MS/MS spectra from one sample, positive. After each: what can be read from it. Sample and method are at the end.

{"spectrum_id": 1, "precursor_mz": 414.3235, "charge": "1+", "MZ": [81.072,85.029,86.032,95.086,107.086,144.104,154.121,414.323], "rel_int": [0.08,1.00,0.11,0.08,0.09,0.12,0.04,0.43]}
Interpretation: CAR 16:1;O, C23H43NO5, [M+H]+; acylcarnitine by its class-specific fragments. Only the carbons, unsaturation and extra oxygens of the chain are known. tR 3.3 min.
Peaks: 81.072: C6H9+; 85.029: C4H5O2+; 95.086: C7H11+; 107.086: C8H11+; 144.104: C7H14NO2+; 154.121: C9H16NO+; 414.323: precursor

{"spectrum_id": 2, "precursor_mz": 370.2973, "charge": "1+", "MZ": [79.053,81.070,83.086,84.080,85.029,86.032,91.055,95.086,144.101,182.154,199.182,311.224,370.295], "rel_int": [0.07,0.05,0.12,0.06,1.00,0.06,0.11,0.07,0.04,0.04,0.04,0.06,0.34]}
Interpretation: Lipid: CAR 14:1 (C21H39NO4, [M+H]+). tR 3.3 min.
Peaks: 79.053: C6H7+; 81.070: C6H9+; 83.086: C6H11+; 84.080: C5H10N+; 85.029: C4H5O2+; 91.055: C7H7+; 95.086: C7H11+; 144.101: C7H14NO2+; 182.154: C11H20NO+; 311.224: C18H31O4+ loss of C3H9N; 370.295: precursor

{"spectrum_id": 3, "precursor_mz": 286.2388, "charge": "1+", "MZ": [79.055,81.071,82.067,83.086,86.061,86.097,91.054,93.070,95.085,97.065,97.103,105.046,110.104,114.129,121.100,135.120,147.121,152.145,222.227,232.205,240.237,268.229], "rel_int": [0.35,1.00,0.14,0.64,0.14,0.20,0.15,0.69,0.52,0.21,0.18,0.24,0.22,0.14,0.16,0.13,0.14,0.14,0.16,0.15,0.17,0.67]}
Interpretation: C16H32NO3+; most likely C16H31NO3 as [M+H]+. No structure assigned. (p = 0.84). tR 3.3 min.
Peaks: 79.055: C6H7+; 81.071: C6H9+; 82.067: C5H8N+; 83.086: C6H11+; 86.061: C4H8NO+; 86.097: C5H12N+; 91.054: C7H7+; 93.070: C7H9+; 95.085: C7H11+; 97.065: C6H9O+; 114.129: C7H16N+; 121.100: C9H13+; 152.145: C10H18N+; 232.205: C16H26N+ loss of 3 H2O; 268.229: C16H30NO2+ loss of H2O

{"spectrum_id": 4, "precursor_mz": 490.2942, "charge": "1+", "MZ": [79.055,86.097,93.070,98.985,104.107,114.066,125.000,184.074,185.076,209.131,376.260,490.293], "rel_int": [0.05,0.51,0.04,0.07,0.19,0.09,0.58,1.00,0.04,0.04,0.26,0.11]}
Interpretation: lysophosphatidylcholine; LPC 16:3; C24H44NO7P; [M+H]+. tR 3.3 min.
Peaks: 79.055: C6H7+; 86.097: C5H12N+; 93.070: C7H9+; 98.985: H4O4P+; 104.107: C5H14NO+; 125.000: C2H6O4P+; 376.260: C19H39NO4P+; 490.293: precursor

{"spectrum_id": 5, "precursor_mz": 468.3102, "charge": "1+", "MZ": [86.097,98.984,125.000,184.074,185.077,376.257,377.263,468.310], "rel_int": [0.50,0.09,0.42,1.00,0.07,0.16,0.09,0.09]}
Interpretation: Level 3: C22H46NO7P | [M+H]+ | LPC 14:0 or isomer. Belongs to lysophosphatidylcholine. tR 3.4 min.
Peaks: 86.097: C5H12N+; 98.984: H4O4P+; 125.000: C2H6O4P+; 184.074: C5H15NO4P+; 468.310: precursor

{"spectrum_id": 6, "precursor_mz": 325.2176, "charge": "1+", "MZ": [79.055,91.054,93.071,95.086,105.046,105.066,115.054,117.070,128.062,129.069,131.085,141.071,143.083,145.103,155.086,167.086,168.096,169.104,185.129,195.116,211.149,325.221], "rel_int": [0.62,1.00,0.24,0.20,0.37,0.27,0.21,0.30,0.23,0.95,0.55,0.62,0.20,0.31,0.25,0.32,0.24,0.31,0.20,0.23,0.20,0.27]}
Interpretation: The ion is C22H29O2+. (p = 1.00). tR 3.5 min.
Peaks: 79.055: C6H7+; 91.054: C7H7+; 93.071: C7H9+; 95.086: C7H11+; 115.054: C9H7+; 117.070: C9H9+; 129.069: C10H9+; 131.085: C10H11+; 141.071: C11H9+; 145.103: C11H13+; 155.086: C12H11+; 167.086: C13H11+; 195.116: C15H15+; 211.149: C16H19+

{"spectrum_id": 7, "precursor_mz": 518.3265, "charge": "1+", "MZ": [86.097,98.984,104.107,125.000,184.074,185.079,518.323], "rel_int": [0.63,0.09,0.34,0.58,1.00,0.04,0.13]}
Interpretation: lysophosphatidylcholine; LPC 18:3; C26H48NO7P; [M+H]+. The chain is known only by its carbons and double bonds. tR 3.6 min.
Peaks: 86.097: C5H12N+; 98.984: H4O4P+; 104.107: C5H14NO+; 125.000: C2H6O4P+; 184.074: C5H15NO4P+; 518.323: precursor

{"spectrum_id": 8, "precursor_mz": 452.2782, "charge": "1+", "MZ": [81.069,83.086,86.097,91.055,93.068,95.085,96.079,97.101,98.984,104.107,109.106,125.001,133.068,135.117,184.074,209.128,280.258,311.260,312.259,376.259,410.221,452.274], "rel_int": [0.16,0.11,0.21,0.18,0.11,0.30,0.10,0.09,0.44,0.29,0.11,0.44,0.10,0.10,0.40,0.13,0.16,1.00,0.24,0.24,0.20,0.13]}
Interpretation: The ion is C21H43NO7P+. Likely class: Glycerophospholipids. (p = 0.99). tR 3.6 min.
Peaks: 81.069: C6H9+; 83.086: C6H11+; 86.097: C5H12N+; 91.055: C7H7+; 95.085: C7H11+; 97.101: C7H13+; 98.984: H4O4P+; 104.107: C5H14NO+; 125.001: C2H6O4P+; 135.117: C10H15+; 311.260: C19H35O3+; 376.259: C19H39NO4P+ loss of C2H4O3; 452.274: precursor

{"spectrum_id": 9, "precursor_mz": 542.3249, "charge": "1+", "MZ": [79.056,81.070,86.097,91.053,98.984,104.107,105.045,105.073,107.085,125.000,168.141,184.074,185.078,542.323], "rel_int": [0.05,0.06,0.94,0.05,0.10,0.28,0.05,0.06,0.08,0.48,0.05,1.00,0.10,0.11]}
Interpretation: Lipid: LPC 20:5 (C28H48NO7P, [M+H]+). tR 3.6 min.
Peaks: 81.070: C6H9+; 86.097: C5H12N+; 91.053: C7H7+; 98.984: H4O4P+; 104.107: C5H14NO+; 107.085: C8H11+; 125.000: C2H6O4P+; 168.141: C10H18NO+; 542.323: precursor

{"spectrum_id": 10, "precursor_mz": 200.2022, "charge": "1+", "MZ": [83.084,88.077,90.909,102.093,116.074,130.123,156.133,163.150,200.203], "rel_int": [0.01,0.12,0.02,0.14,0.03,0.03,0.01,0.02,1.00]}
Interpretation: C12H26NO+; most likely C12H25NO as [M+H]+. No structure assigned. (p = 0.94). tR 3.8 min.
Chance of each structure for C12H25NO [M+H]+: Dodecanamide, CCCCCCCCCCCC(N)=O (30%); not listed (70%)
Peaks: 83.084: C6H11+; 88.077: C4H10NO+; 102.093: C5H12NO+ loss of C7H14; 130.123: C7H16NO+ loss of C5H10; 200.203: precursor

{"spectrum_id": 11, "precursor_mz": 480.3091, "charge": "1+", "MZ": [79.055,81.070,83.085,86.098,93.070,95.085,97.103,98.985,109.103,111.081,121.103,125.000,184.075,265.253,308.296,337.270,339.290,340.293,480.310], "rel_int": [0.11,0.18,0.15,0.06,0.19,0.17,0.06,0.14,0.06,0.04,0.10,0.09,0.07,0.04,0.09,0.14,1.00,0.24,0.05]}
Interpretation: The ion is C23H47NO7P+. Likely class: Glycerophospholipids. (p = 1.00). tR 3.9 min.
Peaks: 79.055: C6H7+; 81.070: C6H9+; 83.085: C6H11+; 86.098: C5H12N+; 93.070: C7H9+; 95.085: C7H11+; 97.103: C7H13+; 98.985: H4O4P+; 109.103: C8H13+; 111.081: C7H11O+; 121.103: C9H13+; 125.000: C2H6O4P+; 265.253: C18H33O+; 308.296: C20H38NO+; 339.290: C21H39O3+

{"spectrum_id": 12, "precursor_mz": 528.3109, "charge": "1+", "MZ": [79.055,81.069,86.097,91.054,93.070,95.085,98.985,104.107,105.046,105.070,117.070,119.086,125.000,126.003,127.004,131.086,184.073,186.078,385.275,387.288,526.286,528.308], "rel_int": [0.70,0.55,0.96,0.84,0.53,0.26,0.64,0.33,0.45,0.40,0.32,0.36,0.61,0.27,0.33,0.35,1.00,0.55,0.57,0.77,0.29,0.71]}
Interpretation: Level 4: C27H47NO7P+. tR 3.9 min.
Peaks: 79.055: C6H7+; 81.069: C6H9+; 86.097: C5H12N+; 91.054: C7H7+; 93.070: C7H9+; 95.085: C7H11+; 98.985: H4O4P+; 104.107: C5H14NO+; 105.070: C8H9+; 117.070: C9H9+; 119.086: C9H11+; 125.000: C2H6O4P+; 127.004: C5H3O4+; 131.086: C10H11+; 184.073: C5H15NO4P+; 186.078: C8H12NO4+; 387.288: C25H39O3+; 528.308: precursor

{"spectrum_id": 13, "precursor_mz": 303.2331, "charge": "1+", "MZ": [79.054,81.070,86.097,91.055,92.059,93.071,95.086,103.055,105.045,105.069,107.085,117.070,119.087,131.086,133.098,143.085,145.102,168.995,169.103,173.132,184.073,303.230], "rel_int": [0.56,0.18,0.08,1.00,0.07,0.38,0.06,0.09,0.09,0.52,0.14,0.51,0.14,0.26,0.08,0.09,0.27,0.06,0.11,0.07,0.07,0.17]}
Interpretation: The ion is C20H31O2+. (p = 1.00). tR 4.0 min.
Peaks: 79.054: C6H7+; 81.070: C6H9+; 91.055: C7H7+; 93.071: C7H9+; 95.086: C7H11+; 103.055: C8H7+; 105.069: C8H9+; 107.085: C8H11+; 117.070: C9H9+; 119.087: C9H11+; 131.086: C10H11+; 143.085: C11H11+; 145.102: C11H13+; 173.132: C13H17+; 303.230: precursor

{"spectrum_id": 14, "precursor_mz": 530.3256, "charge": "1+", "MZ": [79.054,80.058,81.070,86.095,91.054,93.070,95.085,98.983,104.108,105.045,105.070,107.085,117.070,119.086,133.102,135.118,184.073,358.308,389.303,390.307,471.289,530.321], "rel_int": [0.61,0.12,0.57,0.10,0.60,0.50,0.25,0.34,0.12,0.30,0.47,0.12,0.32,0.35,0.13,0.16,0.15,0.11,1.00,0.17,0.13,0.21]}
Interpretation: The ion is C27H49NO7P+. Likely class: Glycerophospholipids. (p = 0.99). tR 4.1 min.
Peaks: 79.054: C6H7+; 81.070: C6H9+; 86.095: C5H12N+; 91.054: C7H7+; 93.070: C7H9+; 95.085: C7H11+; 98.983: H4O4P+; 104.108: C5H14NO+; 105.070: C8H9+; 107.085: C8H11+; 117.070: C9H9+; 119.086: C9H11+; 133.102: C10H13+; 135.118: C10H15+; 184.073: C5H15NO4P+; 389.303: C25H41O3+; 471.289: C25H44O6P+ loss of C2H5NO; 530.321: precursor

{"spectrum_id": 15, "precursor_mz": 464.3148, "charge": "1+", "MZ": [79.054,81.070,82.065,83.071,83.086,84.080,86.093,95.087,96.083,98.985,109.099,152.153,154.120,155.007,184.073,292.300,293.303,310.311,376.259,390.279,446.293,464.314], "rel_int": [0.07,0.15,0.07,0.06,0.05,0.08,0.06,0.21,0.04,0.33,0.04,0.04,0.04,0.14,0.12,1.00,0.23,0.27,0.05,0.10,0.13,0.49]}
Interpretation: [M+H]+ of C23H46NO6P. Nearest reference: LPE O-18:2; the fit is partial. The chain is known only by its carbons and double bonds. Belongs to ether lysophosphatidylethanolamine. tR 4.1 min.
Peaks: 79.054: C6H7+; 81.070: C6H9+; 82.065: C5H8N+; 83.086: C6H11+; 84.080: C5H10N+; 95.087: C7H11+; 96.083: C6H10N+; 98.985: H4O4P+; 292.300: C20H38N+; 310.311: C20H40NO+; 390.279: C20H41NO4P+ loss of C3H6O2; 464.314: precursor

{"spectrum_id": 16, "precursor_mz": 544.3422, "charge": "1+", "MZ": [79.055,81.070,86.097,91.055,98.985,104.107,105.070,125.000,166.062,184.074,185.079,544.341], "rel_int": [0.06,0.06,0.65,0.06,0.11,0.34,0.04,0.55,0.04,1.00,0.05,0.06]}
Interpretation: LPC 20:4, C28H50NO7P, [M+H]+; lysophosphatidylcholine by its class-specific fragments. The chain is known only by its carbons and double bonds. tR 4.1 min.
Peaks: 79.055: C6H7+; 81.070: C6H9+; 86.097: C5H12N+; 91.055: C7H7+; 98.985: H4O4P+; 104.107: C5H14NO+; 105.070: C8H9+; 125.000: C2H6O4P+; 166.062: C5H13NO3P+; 184.074: C5H15NO4P+; 544.341: precursor

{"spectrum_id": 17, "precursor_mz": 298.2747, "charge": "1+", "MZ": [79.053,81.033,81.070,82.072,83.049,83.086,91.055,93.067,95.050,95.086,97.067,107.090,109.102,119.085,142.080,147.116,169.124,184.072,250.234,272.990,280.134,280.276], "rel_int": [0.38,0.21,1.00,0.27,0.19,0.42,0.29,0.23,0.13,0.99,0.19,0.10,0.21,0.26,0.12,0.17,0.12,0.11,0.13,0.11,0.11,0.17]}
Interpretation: The ion is C18H36NO2+. (p = 1.00). tR 4.2 min.
Peaks: 79.053: C6H7+; 81.033: C5H5O+; 81.070: C6H9+; 83.049: C5H7O+; 83.086: C6H11+; 91.055: C7H7+; 95.050: C6H7O+; 95.086: C7H11+; 97.067: C6H9O+; 109.102: C8H13+; 119.085: C9H11+; 147.116: C11H15+; 169.124: C10H17O2+

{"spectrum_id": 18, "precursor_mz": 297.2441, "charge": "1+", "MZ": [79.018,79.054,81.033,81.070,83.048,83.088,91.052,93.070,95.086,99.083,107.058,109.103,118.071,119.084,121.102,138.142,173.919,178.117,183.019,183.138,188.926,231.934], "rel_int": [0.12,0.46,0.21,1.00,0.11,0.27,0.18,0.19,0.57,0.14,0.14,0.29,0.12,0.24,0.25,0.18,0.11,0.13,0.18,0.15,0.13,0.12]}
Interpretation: The ion is C18H33O3+. Likely class: Fatty Acyls. (p = 0.98). tR 4.3 min.
Peaks: 79.018: C5H3O+; 79.054: C6H7+; 81.033: C5H5O+; 81.070: C6H9+; 83.048: C5H7O+; 93.070: C7H9+; 95.086: C7H11+; 109.103: C8H13+; 121.102: C9H13+; 183.138: C11H19O2+

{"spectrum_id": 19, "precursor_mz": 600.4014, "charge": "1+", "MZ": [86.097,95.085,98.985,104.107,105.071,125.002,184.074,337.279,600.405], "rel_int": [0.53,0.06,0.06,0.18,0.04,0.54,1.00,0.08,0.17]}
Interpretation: lysophosphatidylcholine; LPC 24:4; C32H58NO7P; [M+H]+. tR 4.4 min.
Peaks: 86.097: C5H12N+; 95.085: C7H11+; 98.985: H4O4P+; 104.107: C5H14NO+; 105.071: C8H9+; 125.002: C2H6O4P+; 184.074: C5H15NO4P+; 600.405: precursor

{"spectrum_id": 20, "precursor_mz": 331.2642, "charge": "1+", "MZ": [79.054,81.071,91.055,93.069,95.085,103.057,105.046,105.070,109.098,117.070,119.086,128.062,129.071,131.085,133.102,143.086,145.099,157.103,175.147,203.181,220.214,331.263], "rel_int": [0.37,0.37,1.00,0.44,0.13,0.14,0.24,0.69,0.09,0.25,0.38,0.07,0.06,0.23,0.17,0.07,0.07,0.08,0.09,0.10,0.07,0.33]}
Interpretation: The ion is C22H35O2+. (p = 1.00). tR 4.4 min.
Peaks: 79.054: C6H7+; 81.071: C6H9+; 91.055: C7H7+; 93.069: C7H9+; 95.085: C7H11+; 105.070: C8H9+; 117.070: C9H9+; 119.086: C9H11+; 129.071: C10H9+; 131.085: C10H11+; 133.102: C10H13+; 143.086: C11H11+; 157.103: C12H13+; 175.147: C13H19+; 203.181: C15H23+; 331.263: precursor

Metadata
Source: Mus musculus
Mass spectrometer: maXis
Preparation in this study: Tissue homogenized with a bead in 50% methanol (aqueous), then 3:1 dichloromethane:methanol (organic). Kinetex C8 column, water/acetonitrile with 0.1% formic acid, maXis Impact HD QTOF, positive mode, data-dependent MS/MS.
Material: footpad tissue
Dataset: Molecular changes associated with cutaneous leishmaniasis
